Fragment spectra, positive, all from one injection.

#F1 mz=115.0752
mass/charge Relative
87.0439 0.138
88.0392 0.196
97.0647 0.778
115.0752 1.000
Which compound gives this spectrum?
Composition C6H11O2+; not identified further. May be an in-source fragment. Estimated probability 1.00. Retention 68 s.
Peak assignments: 87.0439 C4H7O2+ | 97.0647 C6H9O+ | 115.0752 precursor

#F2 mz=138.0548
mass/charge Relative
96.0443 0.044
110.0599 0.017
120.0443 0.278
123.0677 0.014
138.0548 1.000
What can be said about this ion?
Composition C7H8NO2+; not identified further. Estimated probability 1.00. Retention 72 s.
Peak assignments: 96.0443 C5H6NO+ | 110.0599 C6H8NO+ | 120.0443 C7H6NO+ | 138.0548 precursor

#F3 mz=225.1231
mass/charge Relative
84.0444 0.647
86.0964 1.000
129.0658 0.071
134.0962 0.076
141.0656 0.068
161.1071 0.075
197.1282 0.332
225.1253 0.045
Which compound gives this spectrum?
Composition C11H17N2O3+; not identified further. Likely class: Carboxylic acids and derivatives. Estimated probability 1.00. Retention 72 s.
Peak assignments: 84.0444 C4H6NO+ | 86.0964 C5H12N+ | 129.0658 C5H9N2O2+ | 134.0962 C9H12N+ | 141.0656 C6H9N2O2+ | 161.1071 C10H13N2+ | 197.1282 C10H17N2O2+ | 225.1253 precursor
Possible structures (probability): Pyroglutamylleucine, CC(C)CC(NC(=O)C1CCC(=O)N1)C(=O)O as [M+H-H2O]+ (14%) | CC(C)CC1NC(=O)C(CCC(=O)O)NC1=O as [M+H-H2O]+ (13%) | CC(C)CC1NC(=O)C2CC(=O)CN2C1=O as [M+H]+ (in silico) (3%) | other (70%)

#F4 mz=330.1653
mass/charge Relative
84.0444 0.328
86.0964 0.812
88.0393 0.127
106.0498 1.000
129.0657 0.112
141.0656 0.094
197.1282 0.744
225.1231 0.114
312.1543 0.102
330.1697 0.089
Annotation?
Composition C14H24N3O6+; not identified further. Likely class: Carboxylic acids and derivatives. Estimated probability 1.00. Retention 74 s.
Peak assignments: 84.0444 C4H6NO+ | 86.0964 C5H12N+ | 88.0393 C3H6NO2+ | 106.0498 C3H8NO3+ | 129.0657 C5H9N2O2+ | 141.0656 C6H9N2O2+ | 197.1282 C10H17N2O2+ | 225.1231 C11H17N2O3+ | 312.1543 C14H22N3O5+
Possible structures (probability): Glu-Leu-Ser, CC(C)CC(NC(=O)C(N)CCC(=O)O)C(=O)NC(CO)C(=O)O as [M+H-H2O]+ (12%) | CC(C)CC(NC(=O)C1CCC(=O)N1)C(=O)NC(CO)C(=O)O as [M+H]+ (in silico) (7%) | Glu-Ile-Ser, CCC(C)C(NC(=O)C(N)CCC(=O)O)C(=O)NC(CO)C(=O)O as [M+H-H2O]+ (4%) | other (77%)

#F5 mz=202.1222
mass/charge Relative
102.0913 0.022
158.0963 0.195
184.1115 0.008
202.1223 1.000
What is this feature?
Likely formula C13H15NO ([M+H]+, ion C13H16NO+). Estimated probability 0.91. Retention 76 s.
Peak assignments: 102.0913 C5H12NO+ | 158.0963 C11H12N+ | 184.1115 C13H14N+ | 202.1223 precursor

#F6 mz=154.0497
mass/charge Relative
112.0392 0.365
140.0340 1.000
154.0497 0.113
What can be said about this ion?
Likely formula C7H7NO3 ([M+H]+, ion C7H8NO3+). Likely class: Pyridines and derivatives. Estimated probability 0.99. Retention 83 s.
Peak assignments: 112.0392 C5H6NO2+ | 140.0340 C6H6NO3+ | 154.0497 precursor
Possible structures for C7H7NO3 [M+H]+ (probability): methyl 3-hydroxypyridine-2-carboxylate, COC(=O)c1ncccc1O (18%) | other (82%)

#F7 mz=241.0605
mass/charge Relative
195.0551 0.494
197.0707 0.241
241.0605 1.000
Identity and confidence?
Likely formula C13H8N2O3 ([M+H]+, ion C13H9N2O3+). Estimated probability 0.99. Retention 87 s.
Peak assignments: 195.0551 C12H7N2O+ | 197.0707 C12H9N2O+ | 241.0605 precursor
Possible structures for C13H8N2O3 [M+H]+ (probability): 6-Hydroxy-1-phenazinecarboxylic acid, O=C(O)c1cccc2nc3c(=O)cccc-3[nH]c12 (30%) | Doqualast, O=C(O)c1ccc2nc3ccccn3c(=O)c2c1 (19%) | other (51%)

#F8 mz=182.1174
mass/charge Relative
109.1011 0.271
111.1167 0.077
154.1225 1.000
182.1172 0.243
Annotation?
Composition C10H16NO2+; not identified further. Estimated probability 1.00. Retention 88 s.
Peak assignments: 109.1011 C8H13+ | 111.1167 C8H15+ | 154.1225 C9H16NO+ | 182.1172 precursor

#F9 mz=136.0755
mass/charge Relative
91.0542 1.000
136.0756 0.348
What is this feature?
Composition C8H10NO+; not identified further. Likely class: Benzene and substituted derivatives. Estimated probability 1.00. Retention 89 s.
Peak assignments: 91.0542 C7H7+ | 136.0756 precursor

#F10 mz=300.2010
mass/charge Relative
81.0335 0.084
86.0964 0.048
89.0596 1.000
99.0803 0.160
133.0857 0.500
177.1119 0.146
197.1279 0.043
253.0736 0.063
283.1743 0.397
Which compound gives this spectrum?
[M+NH4]+ of C12H26O7: Hexaethylene glycol, OCCOCCOCCOCCOCCOCCO. Likely class: Organooxygen compounds. Estimated probability 0.92. Retention 91 s.
Peak assignments: 81.0335 C5H5O+ | 89.0596 C4H9O2+ (piece *CCOCCO) | 99.0803 C6H11O+ | 133.0857 C6H13O3+ (piece *CCOCCOCCO) | 283.1743 C12H27O7+
Possible structures for C12H26O7 [M+NH4]+ (probability): Hexaethylene glycol, OCCOCCOCCOCCOCCOCCO (92%) | other (8%)

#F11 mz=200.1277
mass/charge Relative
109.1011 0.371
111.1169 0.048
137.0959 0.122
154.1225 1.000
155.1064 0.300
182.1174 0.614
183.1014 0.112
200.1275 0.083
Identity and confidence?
Likely formula C10H17NO3 ([M+H]+, ion C10H18NO3+). Estimated probability 0.94. Retention 97 s.
Peak assignments: 109.1011 C8H13+ | 111.1169 C8H15+ | 137.0959 C9H13O+ | 154.1225 C9H16NO+ | 155.1064 C9H15O2+ | 182.1174 C10H16NO2+ | 183.1014 C10H15O3+ | 200.1275 precursor

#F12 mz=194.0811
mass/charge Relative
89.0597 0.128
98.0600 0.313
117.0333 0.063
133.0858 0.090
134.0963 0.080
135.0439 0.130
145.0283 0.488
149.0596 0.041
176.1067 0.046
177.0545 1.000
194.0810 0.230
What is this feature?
C10H11NO3, [M+H]+: Ferulamide or an isomer (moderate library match). COc1cc(C=CC(N)=O)ccc1O. (Phenylpropanoids and polyketides / Cinnamic acids and derivatives). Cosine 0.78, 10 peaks. Retention 99 s.
Peak assignments: 117.0333 C8H5O+ | 135.0439 C8H7O2+ | 145.0283 C9H5O2+ | 149.0596 C9H9O2+ | 177.0545 C10H9O3+ | 194.0810 precursor

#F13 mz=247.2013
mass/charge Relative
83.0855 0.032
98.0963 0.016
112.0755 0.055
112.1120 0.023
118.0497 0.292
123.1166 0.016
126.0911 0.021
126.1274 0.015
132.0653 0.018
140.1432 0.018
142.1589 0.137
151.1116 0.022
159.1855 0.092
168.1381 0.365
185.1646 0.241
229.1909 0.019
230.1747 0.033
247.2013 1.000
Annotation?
Likely formula C12H26N2O3 ([M+H]+, ion C12H27N2O3+). Likely class: Carboxylic acids and derivatives. Estimated probability 0.85. Retention 101 s.
Peak assignments: 83.0855 C6H11+ | 98.0963 C6H12N+ | 112.0755 C6H10NO+ | 112.1120 C7H14N+ | 118.0497 C4H8NO3+ | 123.1166 C9H15+ | 126.0911 C7H12NO+ | 126.1274 C8H16N+ | 132.0653 C5H10NO3+ | 140.1432 C9H18N+ | 142.1589 C9H20N+ | 151.1116 C10H15O+ | 159.1855 C9H23N2+ | 168.1381 C10H18NO+ | 185.1646 C10H21N2O+ | 229.1909 C12H25N2O2+ | 230.1747 C12H24NO3+ | 247.2013 precursor
Possible structures for C12H26N2O3 [M+H]+ (probability): NCCCCCCCCCNC(=O)OCCO (in silico) (13%) | other (87%)

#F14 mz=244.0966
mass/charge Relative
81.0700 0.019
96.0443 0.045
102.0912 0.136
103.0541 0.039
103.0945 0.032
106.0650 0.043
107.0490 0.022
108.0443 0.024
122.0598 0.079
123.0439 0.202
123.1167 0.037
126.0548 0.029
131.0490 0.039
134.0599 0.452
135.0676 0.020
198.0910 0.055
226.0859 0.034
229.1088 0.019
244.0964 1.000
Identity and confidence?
Likely formula C14H13NO3 ([M+H]+, ion C14H14NO3+). Estimated probability 0.76. Retention 105 s.
Peak assignments: 81.0700 C6H9+ | 96.0443 C5H6NO+ | 103.0541 C8H7+ | 106.0650 C7H8N+ | 107.0490 C7H7O+ | 108.0443 C6H6NO+ | 122.0598 C7H8NO+ | 123.0439 C7H7O2+ | 126.0548 C6H8NO2+ | 131.0490 C9H7O+ | 134.0599 C8H8NO+ | 198.0910 C13H12NO+ | 226.0859 C14H12NO2+ | 244.0964 precursor

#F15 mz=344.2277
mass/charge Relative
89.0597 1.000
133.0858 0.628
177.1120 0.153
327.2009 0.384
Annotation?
[M+NH4]+ of C14H30O8: heptaethylene glycol, OCCOCCOCCOCCOCCOCCOCCO. Likely class: Organooxygen compounds. Estimated probability 0.96. Retention 106 s.
Peak assignments: 89.0597 C4H9O2+ (piece *CCOCCO) | 133.0858 C6H13O3+ (piece *CCOCCOCCO) | 177.1120 C8H17O4+ (piece *CCOCCOCCOCCO) | 327.2009 C14H31O8+
Possible structures for C14H30O8 [M+NH4]+ (probability): heptaethylene glycol, OCCOCCOCCOCCOCCOCCOCCO (96%) | other (4%)

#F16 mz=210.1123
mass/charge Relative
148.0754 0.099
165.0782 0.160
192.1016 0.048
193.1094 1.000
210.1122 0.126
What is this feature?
Likely formula C11H15NO3 ([M+H]+, ion C11H16NO3+). Estimated probability 0.86. Retention 106 s.
Peak assignments: 148.0754 C9H10NO+ | 165.0782 C9H11NO2+• | 192.1016 C11H14NO2+ | 193.1094 C11H15NO2+• | 210.1122 precursor

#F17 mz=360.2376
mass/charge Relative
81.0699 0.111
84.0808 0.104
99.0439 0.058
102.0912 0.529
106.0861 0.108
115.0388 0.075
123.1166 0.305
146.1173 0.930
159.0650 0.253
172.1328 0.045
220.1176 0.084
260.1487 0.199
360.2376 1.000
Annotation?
Composition C18H34NO6+; not identified further. Estimated probability 0.99. Retention 114 s.
Peak assignments: 81.0699 C6H9+ | 84.0808 C5H10N+ | 99.0439 C5H7O2+ | 102.0912 C5H12NO+ | 106.0861 C4H12NO2+ | 115.0388 C5H7O3+ | 123.1166 C9H15+ | 146.1173 C7H16NO2+ | 159.0650 C7H11O4+ | 172.1328 C9H18NO2+ | 220.1176 C9H18NO5+ | 260.1487 C12H22NO5+ | 360.2376 precursor

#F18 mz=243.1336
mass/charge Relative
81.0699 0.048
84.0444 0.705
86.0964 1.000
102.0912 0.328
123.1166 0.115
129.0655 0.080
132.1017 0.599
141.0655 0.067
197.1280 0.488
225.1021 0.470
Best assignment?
Composition C11H19N2O4+; not identified further. Likely class: Carboxylic acids and derivatives. Estimated probability 1.00. Retention 114 s.
Peak assignments: 81.0699 C6H9+ | 84.0444 C4H6NO+ | 86.0964 C5H12N+ | 102.0912 C5H12NO+ | 123.1166 C9H15+ | 129.0655 C5H9N2O2+ | 132.1017 C6H14NO2+ | 141.0655 C6H9N2O2+ | 197.1280 C10H17N2O2+

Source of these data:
Source: Homo sapiens
Instrument: Q Exactive
Material: tooth powder
Method: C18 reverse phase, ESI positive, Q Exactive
Extract: methanol-water (1:1)
Clinical group: no disease reported
Dataset: phase2 1000 teeth
Tags: Teeth, Stains
